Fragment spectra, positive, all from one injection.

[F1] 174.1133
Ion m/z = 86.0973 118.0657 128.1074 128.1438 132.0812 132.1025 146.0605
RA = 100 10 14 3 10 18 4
ion = [C5H12N+ (loss of C3H4O3)] - [C7H14NO+ (loss of CH2O2)] - - [C6H14NO2+ (loss of C2H2O)] -
Annotation: Level 2: N-acetyl-l-leucine | C8H15NO3 | [M+H]+ | CC(=O)NC(CC(C)C)C(=O)O The spectrum does not separate it from N-Acetyl-D-allo-isoleucine (CCC(C)C(NC(C)=O)C(=O)O). Compound class: Organic acids and derivatives / Carboxylic acids and derivatives. RT = 5.2 min

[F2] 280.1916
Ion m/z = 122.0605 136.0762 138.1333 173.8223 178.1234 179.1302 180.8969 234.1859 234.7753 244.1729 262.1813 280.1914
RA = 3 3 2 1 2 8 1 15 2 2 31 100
ion = [C7H8NO+] [C8H10NO+] - - [C11H16NO+] - - [C15H24NO+ (loss of CH2O2)] - - [C16H24NO2+ (loss of H2O)] [C16H26NO3+ (precursor)]
Annotation: Ion C16H26NO3+, likely [M+H]+ of C16H25NO3; structure open. (p = 0.98). RT = 5.3 min

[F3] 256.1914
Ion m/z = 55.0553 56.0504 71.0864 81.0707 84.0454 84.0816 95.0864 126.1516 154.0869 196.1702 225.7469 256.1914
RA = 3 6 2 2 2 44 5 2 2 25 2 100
ion = [C4H7+] [C3H6N+] [C5H11+] - [C4H6NO+] [C5H10N+] [C7H11+] - [C8H12NO2+] [C12H22NO+ (loss of C2H4O2)] - [C14H26NO3+ (precursor)]
Annotation: Ion C14H26NO3+, likely [M+H]+ of C14H25NO3; structure open. (p = 0.90). RT = 5.4 min.
Possible structures for C14H25NO3 [M+H]+ (probability): 24% 2-[1-(2-hydroxycycloheptyl)piperidin-2-yl]acetic acid, O=C(O)CC1CCCCN1C1CCCCCC1O | 76% none of these

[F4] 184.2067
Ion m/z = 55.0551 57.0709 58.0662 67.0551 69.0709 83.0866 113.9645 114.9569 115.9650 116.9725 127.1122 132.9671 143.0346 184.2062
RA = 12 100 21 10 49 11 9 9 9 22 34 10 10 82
ion = [C4H7+] [C4H9+] [C3H8N+] [C5H7+] [C5H9+] [C6H11+] - - - - - - - [C12H26N+ (precursor)]
Annotation: Ion C12H26N+, likely [M+H]+ of C12H25N; structure open. (p = 0.91). RT = 5.5 min.
Possible structures for C12H25N [M+H]+ (probability): 13% Stenusin, CCC(C)CC1CCCN(CC)C1 | 87% none of these

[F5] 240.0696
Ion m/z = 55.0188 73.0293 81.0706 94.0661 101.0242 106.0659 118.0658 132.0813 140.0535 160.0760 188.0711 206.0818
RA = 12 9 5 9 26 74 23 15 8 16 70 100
ion = [C3H3O+] [C3H5O2+] [C6H9+] [C6H8N+] [C4H5O3+] [C7H8N+] [C8H8N+] [C9H10N+] [C7H10NS+] [C10H10NO+ (loss of CH4O2S)] [C11H10NO2+ (loss of H4OS)] [C11H12NO3+ (loss of H2S)]
Annotation: Ion C11H14NO3S+, likely [M+H]+ of C11H13NO3S; structure open. Likely class: Benzene and substituted derivatives. (p = 0.99). RT = 5.5 min.
Possible structures for C11H13NO3S [M+H]+ (probability): 20% O=C(O)CCC(=O)Nc1ccccc1CS (in silico) | 80% none of these

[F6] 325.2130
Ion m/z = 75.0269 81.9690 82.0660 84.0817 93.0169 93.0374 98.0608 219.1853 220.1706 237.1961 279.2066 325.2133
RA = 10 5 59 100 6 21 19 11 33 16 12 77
ion = - - [C5H8N+] [C5H10N+] - - [C5H8NO+] - [C14H22NO+] - - [C17H29N2O4+ (precursor)]
Annotation: The ion is C17H29N2O4+. Likely class: Carboxylic acids and derivatives. (p = 0.99). RT = 5.6 min

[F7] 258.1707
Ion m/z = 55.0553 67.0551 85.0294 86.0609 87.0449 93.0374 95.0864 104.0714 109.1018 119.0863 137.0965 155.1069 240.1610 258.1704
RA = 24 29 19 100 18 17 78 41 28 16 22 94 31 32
ion = [C4H7+] [C5H7+] [C4H5O2+] [C4H8NO+] [C4H7O2+] - [C7H11+] [C4H10NO2+] [C8H13+] [C9H11+] [C9H13O+] [C9H15O2+] [C13H22NO3+ (loss of H2O)] [C13H24NO4+ (precursor)]
Annotation: Ion C13H24NO4+, likely [M+H]+ of C13H23NO4; structure open. (p = 0.86). RT = 5.7 min

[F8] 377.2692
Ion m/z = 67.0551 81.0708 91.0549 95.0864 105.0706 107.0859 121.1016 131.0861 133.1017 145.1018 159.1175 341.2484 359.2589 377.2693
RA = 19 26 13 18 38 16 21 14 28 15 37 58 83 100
ion = [C5H7+] [C6H9+] [C7H7+] [C7H11+] [C8H9+] [C8H11+] [C9H13+] [C10H11+] [C10H13+] [C11H13+] [C12H15+] [C23H33O2+ (loss of 2 H2O)] [C23H35O3+ (loss of H2O)] [C23H37O4+ (precursor)]
Annotation: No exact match. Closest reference: cholic acid, CC(CCC(=O)O)C1CCC2C3C(O)CC4CC(O)CCC4(C)C3CC(O)C12C ([M+H-H2O]+ 391.2843), shifted by -14.0157 (-CH2). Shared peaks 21, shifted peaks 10. That gives C23H37O4+. Treat the relationship as a lead only. RT = 6.1 min

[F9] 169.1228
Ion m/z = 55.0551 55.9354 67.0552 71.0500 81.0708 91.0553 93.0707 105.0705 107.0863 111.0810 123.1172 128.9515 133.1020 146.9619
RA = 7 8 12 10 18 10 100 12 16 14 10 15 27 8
ion = [C4H7+] - [C5H7+] [C4H7O+ (loss of C6H10O)] [C6H9+ (loss of C4H8O2)] [C7H7+ (loss of C3H10O2)] [C7H9+ (loss of C3H8O2)] [C8H9+ (loss of C2H8O2)] [C8H11+ (loss of C2H6O2)] [C7H11O+ (loss of C3H6O)] [C9H15+ (loss of CH2O2)] - [C10H13+ (loss of 2 H2O)] -
Annotation: Ion C10H17O2+, likely [M+H]+ of C10H16O2; structure open. (p = 0.89). RT = 6.2 min

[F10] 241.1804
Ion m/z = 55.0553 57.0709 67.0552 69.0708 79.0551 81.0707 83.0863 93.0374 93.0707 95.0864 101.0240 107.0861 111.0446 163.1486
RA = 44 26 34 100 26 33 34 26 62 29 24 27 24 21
ion = [C4H7+] [C4H9+] [C5H7+] [C5H9+] [C6H7+] [C6H9+] [C6H11+] - [C7H9+] [C7H11+] - [C8H11+] [C6H7O2+] [C12H19+ (loss of C2H6O3)]
Annotation: Level 3: related to the [M+H]+ ion of 2-(7-hydroxy-6-methyloctyl)-2H-furan-5-one, CC(O)C(C)CCCCCC1C=CC(=O)O1, with +CH2 (+14.0157 Da). (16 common, 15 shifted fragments) Formula C14H24O3, [M+H]+. The formula is firmer than the structure. RT = 6.6 min

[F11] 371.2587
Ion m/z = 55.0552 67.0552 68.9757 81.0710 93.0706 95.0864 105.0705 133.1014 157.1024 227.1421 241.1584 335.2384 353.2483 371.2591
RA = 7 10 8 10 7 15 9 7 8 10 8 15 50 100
ion = [C4H7+] [C5H7+] - [C6H9+] [C7H9+] [C7H11+] [C8H9+] [C10H13+] [C12H13+] - - [C24H31O+ (loss of 2 H2O)] [C24H33O2+ (loss of H2O)] [C24H35O3+ (precursor)]
Annotation: The ion is C24H35O3+. (p = 0.99). RT = 6.6 min

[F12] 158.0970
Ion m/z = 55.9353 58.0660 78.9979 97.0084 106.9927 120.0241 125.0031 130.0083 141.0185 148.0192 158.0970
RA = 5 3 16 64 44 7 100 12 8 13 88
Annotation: Unassigned. RT = 8.4 min

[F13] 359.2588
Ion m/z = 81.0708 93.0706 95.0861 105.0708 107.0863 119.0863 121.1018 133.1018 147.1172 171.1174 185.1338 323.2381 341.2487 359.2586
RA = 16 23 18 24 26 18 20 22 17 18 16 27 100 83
ion = [C6H9+] [C7H9+] [C7H11+] [C8H9+] [C8H11+] [C9H11+] [C9H13+] [C10H13+] [C11H15+] [C13H15+] [C14H17+] [C23H31O+ (loss of 2 H2O)] [C23H33O2+ (loss of H2O)] [C23H35O3+ (precursor)]
Annotation: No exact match. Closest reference: Deoxycholic acid, CC(CCC(=O)O)C1CCC2C3CCC4CC(O)CCC4(C)C3CC(O)C12C ([M+H-H2O]+ 375.2894), shifted by -16.0313 (-CH4). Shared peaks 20, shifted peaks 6. That gives C23H35O3+. The formula is firmer than the structure. RT = 8.6 min

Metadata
Organism: Mus musculus domesticus
MS platform: Q Exactive
Sample: material: serum
Title: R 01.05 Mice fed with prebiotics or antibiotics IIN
Tags: Mice serum, antibiotics, prebiotics
MassIVE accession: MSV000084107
